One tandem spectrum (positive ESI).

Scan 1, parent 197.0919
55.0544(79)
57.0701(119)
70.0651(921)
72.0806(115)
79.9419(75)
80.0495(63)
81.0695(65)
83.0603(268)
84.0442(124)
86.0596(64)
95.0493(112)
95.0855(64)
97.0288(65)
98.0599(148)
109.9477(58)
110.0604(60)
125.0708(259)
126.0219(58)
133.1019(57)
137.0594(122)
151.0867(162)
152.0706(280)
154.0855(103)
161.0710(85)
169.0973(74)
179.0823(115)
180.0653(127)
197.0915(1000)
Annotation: Composition C9H13N2O3+; not identified further. RT = 1.1 min.
Peaks:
  55.0544 C4H7+
  57.0701 C4H9+
  70.0651 C4H8N+
  72.0806 C4H10N+
  80.0495 C5H6N+
  81.0695 C6H9+
  83.0603 C4H7N2+
  84.0442 C4H6NO+
  86.0596 C4H8NO+
  95.0493 C6H7O+
  95.0855 C7H11+
  97.0288 C5H5O2+
  98.0599 C5H8NO+ loss of C4H5NO2
  110.0604 C6H8NO+ loss of C3H5NO2
  125.0708 C6H9N2O+ loss of C3H4O2
  137.0594 C8H9O2+ loss of CH4N2O
  151.0867 C8H11N2O+ loss of CH2O2
  152.0706 C8H10NO2+ loss of CH3NO
  154.0855 C8H12NO2+ loss of HNCO
  161.0710 C9H9N2O+ loss of 2 H2O
  169.0973 C8H13N2O2+ loss of CO
  179.0823 C9H11N2O2+ loss of H2O
  180.0653 C9H10NO3+ loss of NH3
  197.0915 C9H13N2O3+ precursor

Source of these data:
Source: Mus musculus
Instrument: Q Exactive
Sample metadata: extract: 70% methanol; material: feces; genotype: heterozygous Baat knockout
Dataset: BAAT knockout mouse metabolome
